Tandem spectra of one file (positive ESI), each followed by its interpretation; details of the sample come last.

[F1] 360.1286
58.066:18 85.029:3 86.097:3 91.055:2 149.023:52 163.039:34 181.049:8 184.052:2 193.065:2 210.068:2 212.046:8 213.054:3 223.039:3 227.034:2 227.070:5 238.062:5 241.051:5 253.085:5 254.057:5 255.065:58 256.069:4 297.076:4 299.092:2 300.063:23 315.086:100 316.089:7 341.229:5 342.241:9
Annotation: No annotation. Collision energy 27.5.

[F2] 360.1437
58.066:7[C3H8N+] 165.069:2 169.065:2 171.081:2 184.052:2 193.066:2 195.044:2 197.059:2 199.075:1 210.067:3 212.046:7 213.054:3 223.039:4 227.034:1 227.070:4 238.062:6 240.042:3 241.049:4 253.085:5[C16H13O3+] 254.057:4 255.065:49[C15H11O4+] 256.069:3 297.075:3 300.063:21[C16H12O6+•] 301.065:2 315.086:100[C17H15O6+] 316.089:7 360.144:21[C19H22NO6+ precursor]
Annotation: Best ion formula, uncertain: C19H22NO6+. Collision energy 27.5.

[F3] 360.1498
53.928:5 55.019:6[C3H3O+] 56.966:15 57.034:10[C3H5O+] 58.066:100[C3H8N+] 61.029:5[C2H5O2+] 69.034:29[C4H5O+] 72.081:10[C4H10N+] 73.029:6[C3H5O2+] 85.029:92[C4H5O2+] 86.097:5[C5H12N+] 97.029:28[C5H5O2+] 98.976:13 99.044:5[C5H7O2+] 109.029:8[C6H5O2+] 127.039:62[C6H7O3+] 140.002:7 145.050:51[C6H9O4+] 163.060:18[C6H11O5+] 204.018:9 216.987:19 222.028:10 236.188:5 270.997:14 289.006:6 335.047:5 342.206:10 342.242:49
Annotation: The ion is C12H26NO11+. Collision energy 27.5.

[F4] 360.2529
56.049:1 58.065:4[C3H8N+] 72.081:1 79.054:1 81.070:1 84.081:1 91.054:1 93.069:1 95.085:1 98.096:1 105.069:1 117.069:1 119.085:1 131.084:2 143.085:1 145.100:1 157.100:1 169.100:1 171.116:1 181.100:2 183.117:1 209.132:1 230.189:1 258.185:2 324.232:4[C22H30NO+] 342.242:79[C22H32NO2+] 343.246:7 360.253:100[C22H34NO3+ precursor]
Annotation: Likely formula C22H33NO3 ([M+H]+, ion C22H34NO3+). Class: Prenol lipids. Collision energy 27.5.
Structure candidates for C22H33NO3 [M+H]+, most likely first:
0.25 Napelline, C=C1C2CC3(C1O)C1CC4C5(C)CCC(O)C4(C1N(CC)C5)C3CC2O
0.75 not listed

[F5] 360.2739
55.055:46[C4H7+] 58.066:19 67.055:73[C5H7+] 69.071:26[C5H9+] 69.100:23 71.050:88[C4H7O+] 79.055:87[C6H7+] 81.070:48[C6H9+] 83.086:23[C6H11+] 91.055:30[C7H7+] 93.070:62[C7H9+] 95.086:37[C7H11+] 97.065:22[C6H9O+] 97.102:24[C7H13+] 105.070:25[C8H9+] 107.086:47[C8H11+] 109.102:41[C8H13+] 119.086:14[C9H11+] 121.101:80[C9H13+] 125.096:19[C8H13O+] 153.127:31[C10H17O+] 155.107:20[C9H15O2+] 173.117:100[C9H17O3+] 189.112:27[C9H17O4+] 275.200:43[C18H27O2+] 315.085:36 328.063:18 342.242:38
Annotation: Likely formula C19H34O5 ([M+NH4]+, ion C19H38NO5+). Class: Fatty Acyls. Collision energy 27.5.

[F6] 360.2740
55.055:51[C4H7+] 67.055:80[C5H7+] 69.071:38[C5H9+] 71.050:79[C4H7O+] 73.065:15[C4H9O+] 79.055:67[C6H7+] 81.070:43[C6H9+] 83.049:10[C5H7O+] 83.086:18[C6H11+] 87.081:10[C5H11O+] 91.055:21[C7H7+] 93.070:81[C7H9+] 95.086:32[C7H11+] 97.065:15[C6H9O+] 97.102:28[C7H13+] 105.070:28[C8H9+] 107.086:56[C8H11+] 109.102:46[C8H13+] 119.085:12[C9H11+] 121.101:70[C9H13+] 125.096:33[C8H13O+] 133.101:18[C10H13+] 145.101:11[C11H13+] 153.127:54[C10H17O+] 155.106:27[C9H15O2+] 173.117:100[C9H17O3+] 189.112:30[C9H17O4+] 275.200:38[C18H27O2+]
Annotation: Likely formula C19H34O5 ([M+NH4]+, ion C19H38NO5+). Class: Fatty Acyls. Collision energy 27.5.

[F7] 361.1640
79.055:17[C6H7+] 91.055:29[C7H7+] 93.070:13[C7H9+] 103.054:12[C8H7+] 105.070:15[C8H9+] 107.049:35[C7H7O+] 121.065:20[C8H9O+] 129.070:29[C10H9+] 131.086:14[C10H11+] 137.059:18[C8H9O2+] 151.075:18[C9H11O2+] 153.055:17[C8H9O3+] 157.065:23[C11H9O+] 161.060:32[C10H9O2+] 163.075:25[C10H11O2+] 167.070:61[C9H11O3+] 174.067:12[C11H10O2+•] 181.086:100[C10H13O3+] 189.091:71[C12H13O2+] 197.096:13[C14H13O+] 207.101:14[C12H15O3+] 225.090:16[C15H13O2+] 253.085:14 257.117:16[C16H17O3+] 285.112:31[C17H17O4+] 315.122:18[C18H19O5+] 316.089:12 317.138:24[C18H21O5+]
Annotation: The ion is C20H25O6+. Collision energy 27.5.

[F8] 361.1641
79.055:13[C6H7+] 91.055:23[C7H7+] 93.070:11[C7H9+] 107.049:29[C7H7O+] 121.065:19[C8H9O+] 129.070:27[C10H9+] 131.085:14[C10H11+] 137.060:14[C8H9O2+] 151.075:20[C9H11O2+] 153.054:12[C8H9O3+] 157.065:16[C11H9O+] 161.059:33[C10H9O2+] 163.075:22[C10H11O2+] 165.091:13[C10H13O2+] 167.070:66[C9H11O3+] 174.067:13[C11H10O2+•] 181.086:100[C10H13O3+] 189.091:69[C12H13O2+] 197.096:11[C14H13O+] 207.101:11[C12H15O3+] 225.091:18[C15H13O2+] 253.086:14 257.117:16[C16H17O3+] 283.101:10 285.112:33[C17H17O4+] 315.122:16[C18H19O5+] 317.138:21[C18H21O5+] 361.166:10[C20H25O6+ precursor]
Annotation: The ion is C20H25O6+. Collision energy 27.5.

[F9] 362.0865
69.034:4 79.018:2 81.034:2 109.029:9[C6H5O2+] 137.023:60[C7H5O3+] 138.027:2 155.033:6[C7H7O4+] 165.019:4 165.042:8 178.050:4[C9H8NO3+] 183.029:33[C8H7O5+] 197.068:7 216.029:4 230.045:2 231.052:11[C12H9NO4+•] 233.032:6 244.023:5 244.061:2 248.055:7[C12H10NO5+] 259.047:32[C13H9NO5+•] 260.051:2 266.066:5[C12H12NO6+] 270.040:3 274.071:58[C14H12NO5+] 275.074:2 302.066:8[C15H12NO6+] 330.060:100[C16H12NO7+] 331.064:6
Annotation: Best ion formula, uncertain: C17H16NO8+. Collision energy 27.5.

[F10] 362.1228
65.039:2 67.055:1 95.050:21[C6H7O+] 108.021:2 110.037:1 123.044:9[C7H7O2+] 125.060:4[C7H9O2+] 141.054:6[C7H9O3+] 151.039:100[C8H7O3+] 152.043:2 152.070:14[C8H10NO2+] 180.065:79[C9H10NO3+] 181.069:2 206.045:1 212.092:8[C10H14NO4+] 330.097:28[C17H16NO6+] 331.099:1
Annotation: The ion is C18H20NO7+. Class: Benzene and substituted derivatives. Collision energy 27.5.

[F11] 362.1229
58.066:36 115.054:7[C9H7+] 128.062:22[C10H8+•] 141.070:11[C11H9+] 143.086:6[C11H11+] 153.070:6[C12H9+] 156.057:14[C11H8O+•] 168.057:18[C12H8O+•] 171.080:14[C12H11O+] 184.052:20[C12H8O2+•] 199.075:31[C13H11O2+] 211.039:5[C13H7O3+] 212.047:48[C13H8O3+•] 215.034:9[C12H7O4+] 227.036:11 227.070:55[C14H11O3+] 243.064:12[C14H11O4+] 255.065:21[C15H11O4+] 256.036:28[C14H8O5+•] 271.060:51[C15H11O5+] 299.055:93[C16H11O6+] 300.060:5 302.041:11[C15H10O7+•] 317.065:100[C16H13O7+] 343.243:48 344.183:6 344.250:13 362.123:56[C18H20NO7+ precursor]
Annotation: The ion is C18H20NO7+. Collision energy 27.5.

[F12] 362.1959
58.067:4 70.067:1 91.056:1 93.072:1 95.087:1 105.071:1 117.071:1 129.071:1 143.087:2 153.056:2 155.087:1 165.071:1 167.087:1 179.086:2 181.102:1 193.102:1 207.118:1 308.165:1 316.191:1 326.176:1 344.185:91[C20H26NO4+] 345.188:7 362.195:100[C20H28NO5+ precursor]
Annotation: The ion is C20H28NO5+. Collision energy 27.5.

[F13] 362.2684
58.066:9[C3H8N+] 72.081:2 74.060:1 98.097:4[C6H12N+] 326.247:3 344.258:100[C22H34NO2+] 345.261:10 362.268:93[C22H36NO3+ precursor]
Annotation: The ion is C22H36NO3+. Collision energy 27.5.

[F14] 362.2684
58.066:34[C3H8N+] 72.082:1 317.091:1 344.257:3[C22H34NO2+] 362.268:100[C22H36NO3+ precursor]
Annotation: The ion is C22H36NO3+. Collision energy 27.5.

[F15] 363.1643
53.039:7[C4H5+] 57.034:3 57.071:2 58.066:16 59.069:2 67.055:2 69.034:19[C4H5O+] 71.050:8[C4H7O+] 74.061:2 81.034:33[C5H5O+] 81.071:2 83.050:2 85.029:61[C4H5O2+] 91.055:2 97.029:5[C5H5O2+] 99.044:28[C5H7O2+] 103.039:61[C4H7O3+] 105.070:2 109.029:24[C6H5O2+] 127.039:100[C6H7O3+] 131.085:2 145.049:10[C6H9O4+] 187.060:7[C8H11O5+] 253.070:3 267.132:5 271.081:3 344.259:8 345.261:11
Annotation: The ion is C16H27O9+. Collision energy 27.5.

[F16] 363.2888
55.055:7[C4H7+] 57.071:5[C4H9+] 67.055:9[C5H7+] 69.071:14[C5H9+] 71.086:3[C5H11+] 79.055:4[C6H7+] 81.071:17[C6H9+] 83.086:6[C6H11+] 89.060:5 93.070:9[C7H9+] 95.086:12[C7H11+] 105.070:4[C8H9+] 107.086:9[C8H11+] 109.065:9[C7H9O+] 109.102:6[C8H13+] 119.085:5[C9H11+] 121.101:6[C9H13+] 123.081:79[C8H11O+] 123.117:5[C9H15+] 133.101:4[C10H13+] 135.081:5[C9H11O+] 137.096:4[C9H13O+] 149.133:4[C11H17+] 159.117:4[C12H15+] 179.143:18[C12H19O+] 307.228:9[C19H31O3+] 331.262:5[C22H35O2+] 363.289:100[C23H39O3+ precursor]
Annotation: Likely formula C23H38O3 ([M+H]+, ion C23H39O3+). Collision energy 27.5.
Structure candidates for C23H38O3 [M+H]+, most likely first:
0.29 methyl 11-(3,4-dimethyl-5-pentylfuran-2-yl)undec-10-enoate, CCCCCc1oc(C=CCCCCCCCCC(=O)OC)c(C)c1C
0.71 not listed

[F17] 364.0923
70.029:2 104.050:2 120.044:8[C7H6NO+] 121.029:1 128.049:2 129.045:3 132.044:30[C8H6NO+] 133.028:4 145.052:2 156.044:5[C10H6NO+] 171.055:2 172.039:42[C10H6NO2+] 173.043:2 183.055:1 187.050:10[C10H7N2O2+] 198.066:4 199.050:2 218.045:2 275.081:6[C17H11N2O2+] 290.092:2 300.076:5[C18H10N3O2+] 301.084:34[C18H11N3O2+•] 302.091:6 302.175:2 318.087:11[C18H12N3O3+] 346.082:100[C19H12N3O4+] 347.085:7 364.092:3[C19H14N3O5+ precursor]
Annotation: Likely formula C19H13N3O5 ([M+H]+, ion C19H14N3O5+). Collision energy 27.5.

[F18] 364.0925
95.050:2 104.050:2 105.034:1 120.044:8[C7H6NO+] 128.049:2 129.045:3 132.044:31[C8H6NO+] 133.028:4 145.052:2 156.044:4[C10H6NO+] 171.055:2 172.039:43[C10H6NO2+] 176.070:2 176.107:2 187.050:10[C10H7N2O2+] 198.066:4 199.050:2 218.044:2 275.081:6[C17H11N2O2+] 290.091:2 300.076:5[C18H10N3O2+] 301.084:33[C18H11N3O2+•] 302.091:6 302.175:8 318.087:13[C18H12N3O3+] 346.082:100[C19H12N3O4+] 347.085:7 364.092:3[C19H14N3O5+ precursor]
Annotation: Likely formula C19H13N3O5 ([M+H]+, ion C19H14N3O5+). Collision energy 27.5.

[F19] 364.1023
65.039:1 96.021:1 111.044:3 121.029:2 124.016:4 138.055:1 149.023:1 152.010:9 166.050:10[C8H8NO3+] 167.034:100[C8H7O4+] 168.037:3 170.021:20[C7H6O5+•] 198.076:2 332.076:2
Annotation: Best ion formula, uncertain: C17H18NO8+. Collision energy 27.5.

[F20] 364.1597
58.066:8 69.034:2 70.066:100 81.034:4 85.029:4 93.070:3 97.029:2 109.028:5[C6H5O2+] 112.076:90 116.070:2 121.101:4[C9H13+] 140.070:55 141.074:2 149.097:4 158.081:11[C7H12NO3+] 167.107:19[C10H15O2+] 172.917:2 173.202:2 203.053:3 255.065:2 269.044:4 283.059:6 284.112:6[C13H18NO6+] 302.122:2 319.081:3 323.100:2 346.200:9 346.238:6
Annotation: Formula only (level 4): ion C15H26NO9+; adduct uncertain. Collision energy 27.5.

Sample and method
Organism listed for the study: Aconitum carmichaelii
Mass spectrometer: Q Exactive
Data set: Reference metabolome of Aconitum carmichaelii, several tissues, redundant spectra removed
